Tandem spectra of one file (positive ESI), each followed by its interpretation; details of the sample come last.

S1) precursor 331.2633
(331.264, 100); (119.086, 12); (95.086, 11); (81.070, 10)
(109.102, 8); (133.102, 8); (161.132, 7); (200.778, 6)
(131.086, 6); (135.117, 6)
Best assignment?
Composition C22H35O2+; not identified further. Class: Fatty Acyls. RT = 7.8 min.
Assigned peaks: 331.264 C22H35O2+ (precursor); 161.132 C12H17+; 135.117 C10H15+; 133.102 C10H13+; 131.086 C10H11+; 119.086 C9H11+; 109.102 C8H13+; 95.086 C7H11+; 81.070 C6H9+

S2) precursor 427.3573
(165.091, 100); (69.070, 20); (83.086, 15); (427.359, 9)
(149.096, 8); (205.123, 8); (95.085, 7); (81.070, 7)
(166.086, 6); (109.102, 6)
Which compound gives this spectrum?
Composition C29H47O2+; not identified further. Class: Prenol lipids. RT = 7.9 min.
Assigned peaks: 427.359 C29H47O2+ (precursor); 205.123 C13H17O2+; 165.091 C10H13O2+; 149.096 C10H13O+; 109.102 C8H13+; 95.085 C7H11+; 83.086 C6H11+; 81.070 C6H9+; 69.070 C5H9+

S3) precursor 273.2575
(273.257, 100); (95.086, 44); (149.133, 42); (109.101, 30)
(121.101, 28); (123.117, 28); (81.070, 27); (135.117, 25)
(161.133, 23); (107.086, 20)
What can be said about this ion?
Composition C20H33+; not identified further. RT = 7.9 min.
Assigned peaks: 273.257 C20H33+ (precursor); 161.133 C12H17+; 149.133 C11H17+; 135.117 C10H15+; 123.117 C9H15+; 121.101 C9H13+; 109.101 C8H13+; 107.086 C8H11+; 95.086 C7H11+; 81.070 C6H9+

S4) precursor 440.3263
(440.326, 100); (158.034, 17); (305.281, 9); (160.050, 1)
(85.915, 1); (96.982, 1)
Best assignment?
No annotation. RT = 8.0 min

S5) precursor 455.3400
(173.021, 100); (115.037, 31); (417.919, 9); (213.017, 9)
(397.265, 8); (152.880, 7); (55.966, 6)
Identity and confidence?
Unassigned. RT = 8.0 min

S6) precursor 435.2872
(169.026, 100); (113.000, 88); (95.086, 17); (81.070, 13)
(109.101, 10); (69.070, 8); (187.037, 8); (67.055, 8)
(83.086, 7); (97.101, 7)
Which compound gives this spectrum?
C22H44O6P+; most likely C22H43O6P as [M+H]+. No structure assigned. RT = 8.1 min.
Assigned peaks: 187.037 C4H12O6P+; 169.026 C4H10O5P+; 113.000 CH6O4P+; 109.101 C8H13+; 97.101 C7H13+; 95.086 C7H11+; 83.086 C6H11+; 81.070 C6H9+; 69.070 C5H9+; 67.055 C5H7+
Structure candidates for C22H43O6P [M+H]+, most likely first: CCCCCCCCC=CCCCCCCC=COCC(O)COP(=O)(O)OC (in silico), p=15%; not listed, p=85%

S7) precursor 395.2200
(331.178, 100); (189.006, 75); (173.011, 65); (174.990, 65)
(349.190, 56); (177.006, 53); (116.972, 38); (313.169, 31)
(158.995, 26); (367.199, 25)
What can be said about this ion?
Unassigned. RT = 8.1 min

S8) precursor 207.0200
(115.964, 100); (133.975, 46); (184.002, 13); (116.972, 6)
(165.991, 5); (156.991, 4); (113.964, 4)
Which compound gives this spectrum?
No confident match or formula. RT = 8.1 min

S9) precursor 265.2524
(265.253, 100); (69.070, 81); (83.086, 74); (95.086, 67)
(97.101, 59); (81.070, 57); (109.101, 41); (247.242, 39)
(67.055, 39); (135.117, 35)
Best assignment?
Composition C18H33O+; not identified further. Class: Fatty Acyls. RT = 8.2 min.
Assigned peaks: 265.253 C18H33O+ (precursor); 247.242 C18H31+ loss of H2O; 135.117 C10H15+; 109.101 C8H13+; 97.101 C7H13+; 95.086 C7H11+; 83.086 C6H11+; 81.070 C6H9+; 69.070 C5H9+; 67.055 C5H7+

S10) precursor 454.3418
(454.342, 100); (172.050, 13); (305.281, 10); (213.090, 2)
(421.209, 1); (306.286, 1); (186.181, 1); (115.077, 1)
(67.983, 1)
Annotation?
Unassigned. RT = 8.3 min

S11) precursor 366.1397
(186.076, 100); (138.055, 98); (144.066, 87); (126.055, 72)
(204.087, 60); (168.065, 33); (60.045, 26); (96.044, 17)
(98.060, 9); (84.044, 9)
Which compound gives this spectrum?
Composition C14H24NO10+; not identified further. Class: Organooxygen compounds. RT = 8.4 min.
Assigned peaks: 204.087 C8H14NO5+; 186.076 C8H12NO4+; 168.065 C8H10NO3+; 144.066 C6H10NO3+; 138.055 C7H8NO2+; 126.055 C6H8NO2+; 98.060 C5H8NO+; 96.044 C5H6NO+; 84.044 C4H6NO+; 60.045 C2H6NO+

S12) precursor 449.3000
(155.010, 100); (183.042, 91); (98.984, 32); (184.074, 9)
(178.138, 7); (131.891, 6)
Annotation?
Unknown. RT = 8.4 min

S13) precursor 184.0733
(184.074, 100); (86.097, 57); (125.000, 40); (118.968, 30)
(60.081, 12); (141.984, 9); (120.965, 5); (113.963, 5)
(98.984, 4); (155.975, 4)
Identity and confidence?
Composition C5H15NO4P+; not identified further. Class: Organonitrogen compounds. RT = 8.6 min.
Assigned peaks: 184.074 C5H15NO4P+ (precursor); 125.000 C2H6O4P+ loss of C3H9N; 98.984 H4O4P+ loss of C5H11N; 86.097 C5H12N+ loss of H3PO4; 60.081 C3H10N+

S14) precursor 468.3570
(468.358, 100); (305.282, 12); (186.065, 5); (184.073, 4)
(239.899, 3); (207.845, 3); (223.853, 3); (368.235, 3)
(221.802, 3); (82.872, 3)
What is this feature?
Unassigned. RT = 8.6 min

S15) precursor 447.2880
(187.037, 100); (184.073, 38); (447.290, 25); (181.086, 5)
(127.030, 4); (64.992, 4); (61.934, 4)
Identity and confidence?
Unknown. RT = 8.8 min

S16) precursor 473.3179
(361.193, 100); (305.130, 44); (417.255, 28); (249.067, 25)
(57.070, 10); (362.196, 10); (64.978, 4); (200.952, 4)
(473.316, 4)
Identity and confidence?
C29H46O3P+; most likely C29H45O3P as [M+H]+. No structure assigned. Class: Benzene and substituted derivatives. RT = 8.9 min.
Assigned peaks: 473.316 C29H46O3P+ (precursor); 417.255 C25H38O3P+ loss of C4H8; 361.193 C21H30O3P+; 305.130 C17H22O3P+; 249.067 C13H14O3P+; 57.070 C4H9+
Structure candidates for C29H45O3P [M+H]+, most likely first: CC(C)(C)c1ccc(OP(C)(=O)Oc2ccc(C(C)(C)C)cc2C(C)(C)C)c(C(C)(C)C)c1, p=25%; bis(2,4-ditert-butylphenyl) methyl phosphite, COP(Oc1ccc(C(C)(C)C)cc1C(C)(C)C)Oc1ccc(C(C)(C)C)cc1C(C)(C)C, p=14%; Cc1cc(C(C)(C)C)c(OP(O)Oc2ccc(C(C)(C)C)cc2C(C)(C)C)c(C(C)(C)C)c1, p=11%; not listed, p=50%

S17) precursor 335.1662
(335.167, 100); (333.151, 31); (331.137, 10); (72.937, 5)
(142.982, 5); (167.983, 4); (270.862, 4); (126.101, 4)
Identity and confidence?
No annotation. RT = 9.0 min

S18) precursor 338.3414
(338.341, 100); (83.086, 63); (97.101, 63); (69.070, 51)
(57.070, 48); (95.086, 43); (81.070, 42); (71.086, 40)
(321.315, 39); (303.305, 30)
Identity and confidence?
C22H43NO, seen as [M+H]+: FA 22:1 amide. Class: fatty acid amide. RT = 9.2 min.
Assigned peaks: 338.341 C22H44NO+ (precursor); 321.315 C22H41O+ loss of NH3; 303.305 C22H39+ loss of H2O + NH3; 97.101 C7H13+; 95.086 C7H11+; 83.086 C6H11+; 81.070 C6H9+; 71.086 C5H11+; 69.070 C5H9+; 57.070 C4H9+

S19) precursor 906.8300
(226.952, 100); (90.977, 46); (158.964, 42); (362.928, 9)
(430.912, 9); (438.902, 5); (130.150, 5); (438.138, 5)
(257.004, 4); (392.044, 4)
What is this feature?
No confident match or formula. RT = 11.8 min

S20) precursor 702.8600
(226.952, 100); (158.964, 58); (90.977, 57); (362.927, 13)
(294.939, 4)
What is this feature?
No annotation. RT = 11.8 min

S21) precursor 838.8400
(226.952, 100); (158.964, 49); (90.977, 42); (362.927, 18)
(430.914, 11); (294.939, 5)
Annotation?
Unassigned. RT = 11.8 min

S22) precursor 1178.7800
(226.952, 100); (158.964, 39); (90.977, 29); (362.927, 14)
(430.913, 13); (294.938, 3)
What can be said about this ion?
Unknown. RT = 11.8 min

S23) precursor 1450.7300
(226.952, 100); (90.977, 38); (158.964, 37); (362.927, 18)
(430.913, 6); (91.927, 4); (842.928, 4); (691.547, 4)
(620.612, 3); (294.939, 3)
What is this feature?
Unknown. RT = 11.8 min

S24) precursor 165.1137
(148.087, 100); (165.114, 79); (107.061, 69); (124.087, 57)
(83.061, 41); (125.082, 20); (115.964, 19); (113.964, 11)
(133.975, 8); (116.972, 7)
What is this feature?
Composition C8H13N4+; not identified further. RT = 11.8 min.
Assigned peaks: 165.114 C8H13N4+ (precursor); 148.087 C8H10N3+ loss of NH3; 125.082 C5H9N4+ loss of C3H4; 124.087 C6H10N3+ loss of C2H3N; 107.061 C6H7N2+ loss of C2H6N2; 83.061 C4H7N2+ loss of C4H6N2

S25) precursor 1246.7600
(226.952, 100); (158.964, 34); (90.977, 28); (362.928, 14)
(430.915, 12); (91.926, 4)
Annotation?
Unassigned. RT = 11.8 min

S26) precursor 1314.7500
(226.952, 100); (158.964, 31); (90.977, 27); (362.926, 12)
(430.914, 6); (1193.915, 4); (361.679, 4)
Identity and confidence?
Unknown. RT = 11.8 min

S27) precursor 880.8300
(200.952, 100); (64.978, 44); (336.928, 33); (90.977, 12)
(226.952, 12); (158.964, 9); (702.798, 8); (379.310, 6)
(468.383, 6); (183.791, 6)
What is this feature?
Unknown. RT = 11.8 min

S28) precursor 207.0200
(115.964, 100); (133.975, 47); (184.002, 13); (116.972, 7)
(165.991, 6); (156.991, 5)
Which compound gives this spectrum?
Not annotated. RT = 11.9 min

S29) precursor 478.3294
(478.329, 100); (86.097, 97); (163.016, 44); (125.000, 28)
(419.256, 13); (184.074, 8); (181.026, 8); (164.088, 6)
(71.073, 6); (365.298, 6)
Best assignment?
Lipid LPC 16:0 (C24H50NO7P, [M+H-H2O]+); chains and positions are not fixed. RT = 11.9 min.
Assigned peaks: 478.329 C24H49NO6P+ (precursor); 419.256 C21H40O6P+ loss of C3H9N; 184.074 C5H15NO4P+; 181.026 C5H10O5P+; 163.016 C5H8O4P+; 125.000 C2H6O4P+; 86.097 C5H12N+

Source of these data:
Organism: Mus musculus
Mass spectrometer: Q Exactive
Sample: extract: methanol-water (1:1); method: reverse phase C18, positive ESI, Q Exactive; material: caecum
Data set: ABX 3D Mouse Plates 1-16
Keywords: 3DMouse
